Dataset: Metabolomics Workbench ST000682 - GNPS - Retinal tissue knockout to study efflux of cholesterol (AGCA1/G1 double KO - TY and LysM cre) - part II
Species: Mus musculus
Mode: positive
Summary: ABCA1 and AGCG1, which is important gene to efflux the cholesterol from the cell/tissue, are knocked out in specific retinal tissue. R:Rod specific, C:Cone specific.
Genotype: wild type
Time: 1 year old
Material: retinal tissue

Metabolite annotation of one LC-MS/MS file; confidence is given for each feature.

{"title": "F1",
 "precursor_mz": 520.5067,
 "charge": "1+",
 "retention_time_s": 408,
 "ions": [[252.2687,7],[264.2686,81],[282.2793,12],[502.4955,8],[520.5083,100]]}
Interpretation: The ion is C34H66NO2+. Class: Sphingolipids.
Assigned peaks: m/z 252.2687 C17H34N+; m/z 264.2686 C18H34N+; m/z 282.2793 C18H36NO+; m/z 520.5083 C34H66NO2+ precursor

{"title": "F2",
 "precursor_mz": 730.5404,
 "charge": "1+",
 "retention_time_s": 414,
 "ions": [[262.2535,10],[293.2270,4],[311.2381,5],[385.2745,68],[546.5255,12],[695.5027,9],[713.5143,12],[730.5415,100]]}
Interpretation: Lipid: DG 22:6_22:6 (C47H68O5, [M+NH4]+).
Assigned peaks: m/z 262.2535 C18H32N+; m/z 293.2270 C22H29+; m/z 311.2381 C22H31O+; m/z 385.2745 C25H37O3+; m/z 695.5027 C47H67O4+ (loss of H2O + NH3); m/z 713.5143 C47H69O5+ (loss of NH3); m/z 730.5415 C47H72NO5+ precursor

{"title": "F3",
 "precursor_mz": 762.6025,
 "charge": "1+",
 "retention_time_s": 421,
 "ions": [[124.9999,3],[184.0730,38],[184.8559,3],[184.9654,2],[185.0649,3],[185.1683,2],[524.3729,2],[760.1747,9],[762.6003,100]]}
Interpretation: Lipid: PC 34:0 (C42H84NO8P, [M+H]+). Only the total of carbons and double bonds is known.
Assigned peaks: m/z 124.9999 C2H6O4P+; m/z 184.0730 C5H15NO4P+; m/z 524.3729 C26H55NO7P+; m/z 762.6003 C42H85NO8P+ precursor

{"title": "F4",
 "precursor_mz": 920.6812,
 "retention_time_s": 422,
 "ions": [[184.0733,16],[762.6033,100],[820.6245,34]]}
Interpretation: Not annotated.

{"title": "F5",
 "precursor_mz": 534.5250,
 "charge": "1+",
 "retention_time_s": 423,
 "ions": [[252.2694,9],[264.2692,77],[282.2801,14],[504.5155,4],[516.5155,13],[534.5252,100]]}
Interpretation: The ion is C35H68NO2+. Class: Sphingolipids.
Assigned peaks: m/z 252.2694 C17H34N+; m/z 264.2692 C18H34N+; m/z 282.2801 C18H36NO+; m/z 504.5155 C34H66NO+ (loss of CH2O); m/z 516.5155 C35H66NO+ (loss of H2O); m/z 534.5252 C35H68NO2+ precursor

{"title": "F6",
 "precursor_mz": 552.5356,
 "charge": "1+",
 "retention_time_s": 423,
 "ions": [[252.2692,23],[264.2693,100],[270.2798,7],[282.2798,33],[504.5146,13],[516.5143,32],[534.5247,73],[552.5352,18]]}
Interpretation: Fragments are those of a ceramide. Mass fits Cer 18:1;O2/17:0, C35H69NO3, as [M+H]+.
Assigned peaks: m/z 252.2692 C17H34N+; m/z 264.2693 C18H34N+; m/z 270.2798 C17H36NO+; m/z 282.2798 C18H36NO+; m/z 504.5146 C34H66NO+ (loss of CH4O2); m/z 516.5143 C35H66NO+ (loss of 2 H2O); m/z 534.5247 C35H68NO2+ (loss of H2O); m/z 552.5352 C35H70NO3+ precursor

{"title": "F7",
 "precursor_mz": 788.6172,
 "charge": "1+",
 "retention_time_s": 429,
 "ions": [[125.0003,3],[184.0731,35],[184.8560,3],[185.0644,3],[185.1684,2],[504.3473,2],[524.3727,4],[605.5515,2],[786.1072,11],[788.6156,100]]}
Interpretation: Level 3: PC 36:1 | C44H86NO8P | [M+H]+.
Assigned peaks: m/z 125.0003 C2H6O4P+; m/z 184.0731 C5H15NO4P+; m/z 504.3473 C26H51NO6P+; m/z 524.3727 C26H55NO7P+; m/z 605.5515 C39H73O4+ (loss of C5H14NO4P); m/z 788.6156 C44H87NO8P+ precursor

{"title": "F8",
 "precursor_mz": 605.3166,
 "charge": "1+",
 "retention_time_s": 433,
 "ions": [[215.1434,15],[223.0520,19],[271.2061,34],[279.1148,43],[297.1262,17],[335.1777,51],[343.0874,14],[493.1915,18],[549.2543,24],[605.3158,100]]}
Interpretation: Level 3: C33H50O6P2 | [M+H]+ | Bis (2,4-di-tert-butylphenyl) pentaerythritol diphosphite or isomer | CC(C)(C)c1cc(C(C)(C)C)ccc1OP1OCC2(COP(Oc3ccc(C(C)(C)C)cc3C(C)(C)C)OC2)CO1.
Assigned peaks: m/z 215.1434 C15H19O+; m/z 223.0520 C11H12O3P+; m/z 271.2061 C19H27O+; m/z 279.1148 C15H20O3P+; m/z 335.1777 C19H28O3P+; m/z 605.3158 C33H51O6P2+ precursor

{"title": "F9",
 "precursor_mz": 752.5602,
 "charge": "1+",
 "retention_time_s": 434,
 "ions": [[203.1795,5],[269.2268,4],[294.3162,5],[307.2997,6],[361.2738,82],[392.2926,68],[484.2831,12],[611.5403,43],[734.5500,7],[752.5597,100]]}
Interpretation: Lipid PE O-38:5 (C43H78NO7P, [M+H]+); chains and positions are not fixed.
Assigned peaks: m/z 203.1795 C15H23+; m/z 269.2268 C20H29+; m/z 294.3162 C20H40N+; m/z 307.2997 C21H39O+; m/z 361.2738 C23H37O3+; m/z 392.2926 C20H43NO4P+; m/z 484.2831 C25H43NO6P+; m/z 611.5403 C41H71O3+ (loss of C2H8NO4P); m/z 734.5500 C43H77NO6P+ (loss of H2O); m/z 752.5597 C43H79NO7P+ precursor

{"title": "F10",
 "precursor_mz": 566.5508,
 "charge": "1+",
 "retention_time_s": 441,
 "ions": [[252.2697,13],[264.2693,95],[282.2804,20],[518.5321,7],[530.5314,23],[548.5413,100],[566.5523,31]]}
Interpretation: [M+H]+ of Cer 18:1;O2/18:0, C36H71NO3 (rule-based lipid annotation). Double-bond positions are not determined.
Assigned peaks: m/z 252.2697 C17H34N+; m/z 264.2693 C18H34N+; m/z 282.2804 C18H36NO+; m/z 518.5321 C35H68NO+ (loss of CH4O2); m/z 530.5314 C36H68NO+ (loss of 2 H2O); m/z 548.5413 C36H70NO2+ (loss of H2O); m/z 566.5523 C36H72NO3+ precursor

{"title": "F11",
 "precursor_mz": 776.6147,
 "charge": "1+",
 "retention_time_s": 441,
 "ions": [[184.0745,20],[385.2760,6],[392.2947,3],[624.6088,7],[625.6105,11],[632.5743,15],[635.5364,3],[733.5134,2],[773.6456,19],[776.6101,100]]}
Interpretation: [M+H]+ of PC 35:0, C43H86NO8P (rule-based lipid annotation).
Assigned peaks: m/z 184.0745 C5H15NO4P+; m/z 625.6105 C40H81O4+ (loss of C3H6NO4P); m/z 632.5743 C37H79NO4P+ (loss of C6H8O4); m/z 635.5364 C36H76O6P+ (loss of C7H11NO2); m/z 776.6101 C43H87NO8P+ precursor

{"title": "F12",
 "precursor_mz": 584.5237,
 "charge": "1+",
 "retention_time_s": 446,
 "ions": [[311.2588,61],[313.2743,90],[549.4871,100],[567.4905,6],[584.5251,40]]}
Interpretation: Head-group and chain ions give diacylglycerol: DG 16:0_16:1, C35H66O5, [M+NH4]+. Double-bond positions are not determined.
Assigned peaks: m/z 311.2588 C19H35O3+; m/z 313.2743 C19H37O3+; m/z 549.4871 C35H65O4+ (loss of H2O + NH3); m/z 584.5251 C35H70NO5+ precursor

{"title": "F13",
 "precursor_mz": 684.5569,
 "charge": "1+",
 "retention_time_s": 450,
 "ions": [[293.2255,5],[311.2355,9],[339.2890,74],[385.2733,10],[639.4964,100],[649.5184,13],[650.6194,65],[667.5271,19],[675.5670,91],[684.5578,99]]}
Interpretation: DG 18:1_22:6, C43H70O5, [M+NH4]+; diacylglycerol by its class-specific fragments.
Assigned peaks: m/z 293.2255 C22H29+; m/z 311.2355 C22H31O+; m/z 339.2890 C21H39O3+; m/z 385.2733 C25H37O3+; m/z 639.4964 C41H67O5+ (loss of C2H7N); m/z 649.5184 C43H69O4+ (loss of H2O + NH3); m/z 667.5271 C43H71O5+ (loss of NH3); m/z 684.5578 C43H74NO5+ precursor

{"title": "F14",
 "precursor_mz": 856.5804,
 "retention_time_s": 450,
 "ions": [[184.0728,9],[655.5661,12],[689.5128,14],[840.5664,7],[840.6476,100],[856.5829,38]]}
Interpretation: Unassigned.

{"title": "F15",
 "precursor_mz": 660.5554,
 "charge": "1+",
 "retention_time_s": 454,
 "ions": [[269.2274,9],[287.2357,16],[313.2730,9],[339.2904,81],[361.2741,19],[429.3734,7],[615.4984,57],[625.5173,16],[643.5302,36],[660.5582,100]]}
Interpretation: DG 18:1_20:4, C41H70O5, [M+NH4]+; diacylglycerol by its class-specific fragments.
Assigned peaks: m/z 269.2274 C20H29+; m/z 287.2357 C20H31O+; m/z 313.2730 C19H37O3+; m/z 339.2904 C21H39O3+; m/z 361.2741 C23H37O3+; m/z 429.3734 C29H49O2+; m/z 615.4984 C39H67O5+ (loss of C2H7N); m/z 625.5173 C41H69O4+ (loss of H2O + NH3); m/z 643.5302 C41H71O5+ (loss of NH3); m/z 660.5582 C41H74NO5+ precursor

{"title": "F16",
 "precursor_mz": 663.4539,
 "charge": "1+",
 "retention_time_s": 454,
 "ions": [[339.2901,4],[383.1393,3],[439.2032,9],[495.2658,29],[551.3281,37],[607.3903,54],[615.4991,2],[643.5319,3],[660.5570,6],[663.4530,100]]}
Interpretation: [M+H]+ of C42H63O4P. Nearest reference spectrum Tris(2,4-di-tert-butylphenyl)phosphate, CC(C)(C)c1ccc(OP(=O)(Oc2ccc(C(C)(C)C)cc2C(C)(C)C)Oc2ccc(C(C)(C)C)cc2C(C)(C)C)c(C(C)(C)C)c1; the fit is partial, so an isomer is as likely. (Organic acids and derivatives / Organic phosphoric acids and derivatives).
Assigned peaks: m/z 383.1393 C22H24O4P+; m/z 439.2032 C26H32O4P+; m/z 495.2658 C30H40O4P+ (loss of C12H24); m/z 551.3281 C34H48O4P+ (loss of C8H16); m/z 607.3903 C38H56O4P+ (loss of C4H8); m/z 663.4530 C42H64O4P+ precursor

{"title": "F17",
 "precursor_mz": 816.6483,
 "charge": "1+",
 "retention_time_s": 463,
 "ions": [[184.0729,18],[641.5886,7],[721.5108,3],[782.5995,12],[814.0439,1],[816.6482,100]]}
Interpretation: Lipid: PC 38:1 (C46H90NO8P, [M+H]+). Sum composition; the individual chains are not resolved.
Assigned peaks: m/z 184.0729 C5H15NO4P+; m/z 641.5886 C43H77O3+ (loss of C3H14NO5P); m/z 816.6482 C46H91NO8P+ precursor

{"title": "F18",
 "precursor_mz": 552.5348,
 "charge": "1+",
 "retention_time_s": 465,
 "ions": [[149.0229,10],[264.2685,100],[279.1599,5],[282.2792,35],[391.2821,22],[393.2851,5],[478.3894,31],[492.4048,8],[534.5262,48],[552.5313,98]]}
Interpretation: Fragments are those of a ceramide. Mass fits Cer 18:1;O2/17:0, C35H69NO3, as [M+H]+.
Assigned peaks: m/z 264.2685 C18H34N+; m/z 282.2792 C18H36NO+; m/z 534.5262 C35H68NO2+ (loss of H2O); m/z 552.5313 C35H70NO3+ precursor

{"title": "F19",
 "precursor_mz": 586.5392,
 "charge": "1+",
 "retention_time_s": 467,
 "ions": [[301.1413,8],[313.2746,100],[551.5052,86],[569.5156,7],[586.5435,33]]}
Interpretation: diacylglycerol; DG 16:0_16:0; C35H68O5; [M+NH4]+.
Assigned peaks: m/z 313.2746 C19H37O3+; m/z 551.5052 C35H67O4+ (loss of H2O + NH3); m/z 569.5156 C35H69O5+ (loss of NH3); m/z 586.5435 C35H72NO5+ precursor

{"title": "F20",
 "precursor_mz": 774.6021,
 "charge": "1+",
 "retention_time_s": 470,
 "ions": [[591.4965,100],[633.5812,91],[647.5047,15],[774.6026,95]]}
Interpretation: PE 38:1, C43H84NO8P, [M+H]+; phosphatidylethanolamine by its class-specific fragments.
Assigned peaks: m/z 591.4965 C37H67O5+ (loss of C6H18NO3P); m/z 633.5812 C41H77O4+ (loss of C2H8NO4P); m/z 647.5047 C36H72O7P+ (loss of C7H13NO); m/z 774.6026 C43H85NO8P+ precursor

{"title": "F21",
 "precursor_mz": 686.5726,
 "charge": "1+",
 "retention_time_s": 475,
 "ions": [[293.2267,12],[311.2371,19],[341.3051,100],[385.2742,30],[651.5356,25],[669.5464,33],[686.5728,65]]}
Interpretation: [M+NH4]+ of DG 18:0_22:6, C43H72O5 (rule-based lipid annotation).
Assigned peaks: m/z 293.2267 C22H29+; m/z 311.2371 C22H31O+; m/z 341.3051 C21H41O3+; m/z 385.2742 C25H37O3+; m/z 651.5356 C43H71O4+ (loss of H2O + NH3); m/z 669.5464 C43H73O5+ (loss of NH3); m/z 686.5728 C43H76NO5+ precursor

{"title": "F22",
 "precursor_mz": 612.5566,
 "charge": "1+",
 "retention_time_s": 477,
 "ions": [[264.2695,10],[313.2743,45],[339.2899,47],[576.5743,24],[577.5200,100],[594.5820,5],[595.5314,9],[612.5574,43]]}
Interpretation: Lipid: DG 16:0_18:1 (C37H70O5, [M+NH4]+).
Assigned peaks: m/z 264.2695 C18H34N+; m/z 313.2743 C19H37O3+; m/z 339.2899 C21H39O3+; m/z 577.5200 C37H69O4+ (loss of H2O + NH3); m/z 595.5314 C37H71O5+ (loss of NH3); m/z 612.5574 C37H74NO5+ precursor

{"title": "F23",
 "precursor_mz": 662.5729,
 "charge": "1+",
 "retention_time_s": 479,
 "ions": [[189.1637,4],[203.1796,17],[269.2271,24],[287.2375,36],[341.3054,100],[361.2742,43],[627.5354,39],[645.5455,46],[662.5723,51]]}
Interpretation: Level 3: DG 18:0_20:4 | C41H72O5 | [M+NH4]+. Double-bond positions are not determined.
Assigned peaks: m/z 189.1637 C14H21+; m/z 203.1796 C15H23+; m/z 269.2271 C20H29+; m/z 287.2375 C20H31O+; m/z 341.3054 C21H41O3+; m/z 361.2742 C23H37O3+; m/z 627.5354 C41H71O4+ (loss of H2O + NH3); m/z 645.5455 C41H73O5+ (loss of NH3); m/z 662.5723 C41H76NO5+ precursor

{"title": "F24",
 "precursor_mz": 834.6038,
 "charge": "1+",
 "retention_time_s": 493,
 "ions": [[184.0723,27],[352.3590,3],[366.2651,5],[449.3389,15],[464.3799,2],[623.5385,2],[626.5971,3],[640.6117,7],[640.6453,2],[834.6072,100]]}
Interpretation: Lipid: PC 40:6 (C48H84NO8P, [M+H]+). Sum composition; the individual chains are not resolved.
Assigned peaks: m/z 184.0723 C9H12O4+•; m/z 352.3590 C23H46NO+; m/z 366.2651 C21H36NO4+; m/z 449.3389 C24H50O5P+; m/z 834.6072 C48H85NO8P+ precursor

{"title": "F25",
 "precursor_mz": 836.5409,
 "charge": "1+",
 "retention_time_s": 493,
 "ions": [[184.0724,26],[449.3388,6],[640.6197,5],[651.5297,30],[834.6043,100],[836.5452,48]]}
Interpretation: PS 40:6, C46H78NO10P, [M+H]+; phosphatidylserine by its class-specific fragments. Only the total of carbons and double bonds is known.
Assigned peaks: m/z 449.3388 C24H50O5P+; m/z 836.5452 C46H79NO10P+ precursor

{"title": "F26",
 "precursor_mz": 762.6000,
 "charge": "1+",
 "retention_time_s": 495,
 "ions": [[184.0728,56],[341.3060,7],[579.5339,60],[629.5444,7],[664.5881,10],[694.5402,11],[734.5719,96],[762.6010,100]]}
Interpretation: PC 34:0, C42H84NO8P, [M+H]+; phosphatidylcholine by its class-specific fragments. Only the total of carbons and double bonds is known.
Assigned peaks: m/z 184.0728 C5H15NO4P+; m/z 341.3060 C21H41O3+; m/z 579.5339 C37H71O4+ (loss of C5H14NO4P); m/z 664.5881 C41H78NO5+ (loss of CH7O3P); m/z 694.5402 C37H77NO8P+ (loss of C5H8); m/z 734.5719 C40H81NO8P+ (loss of C2H4); m/z 762.6010 C42H85NO8P+ precursor

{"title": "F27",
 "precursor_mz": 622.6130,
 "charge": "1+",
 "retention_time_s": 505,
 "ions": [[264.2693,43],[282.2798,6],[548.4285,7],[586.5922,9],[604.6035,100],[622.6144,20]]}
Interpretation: Head-group and chain ions give ceramide: Cer 18:1;O2/22:0, C40H79NO3, [M+H]+. Double-bond positions are not determined.
Assigned peaks: m/z 264.2693 C18H34N+; m/z 282.2798 C18H36NO+; m/z 586.5922 C40H76NO+ (loss of 2 H2O); m/z 604.6035 C40H78NO2+ (loss of H2O); m/z 622.6144 C40H80NO3+ precursor

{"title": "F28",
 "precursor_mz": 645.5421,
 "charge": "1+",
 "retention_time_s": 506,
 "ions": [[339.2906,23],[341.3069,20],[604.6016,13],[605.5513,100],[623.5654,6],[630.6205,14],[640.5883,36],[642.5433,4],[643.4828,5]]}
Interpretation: Ion C39H74NaO5+, likely [M+Na]+ of C39H74O5; structure open. Class: Glycerolipids.
Assigned peaks: m/z 339.2906 C21H39O3+; m/z 341.3069 C21H41O3+

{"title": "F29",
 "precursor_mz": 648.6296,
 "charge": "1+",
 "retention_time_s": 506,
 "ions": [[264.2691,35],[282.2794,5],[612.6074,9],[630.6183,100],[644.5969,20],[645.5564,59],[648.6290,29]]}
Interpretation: [M+H]+ of Cer 18:1;O2/24:1, C42H81NO3 (rule-based lipid annotation).
Assigned peaks: m/z 264.2691 C18H34N+; m/z 282.2794 C18H36NO+; m/z 612.6074 C42H78NO+ (loss of 2 H2O); m/z 630.6183 C42H80NO2+ (loss of H2O); m/z 648.6290 C42H82NO3+ precursor

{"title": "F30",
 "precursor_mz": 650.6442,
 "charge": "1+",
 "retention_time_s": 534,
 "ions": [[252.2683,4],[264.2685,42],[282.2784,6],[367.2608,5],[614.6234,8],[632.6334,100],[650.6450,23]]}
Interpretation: Lipid: Cer 18:1;O2/24:0 (C42H83NO3, [M+H]+).
Assigned peaks: m/z 252.2683 C17H34N+; m/z 264.2685 C18H34N+; m/z 282.2784 C18H36NO+; m/z 614.6234 C42H80NO+ (loss of 2 H2O); m/z 632.6334 C42H82NO2+ (loss of H2O); m/z 650.6450 C42H84NO3+ precursor
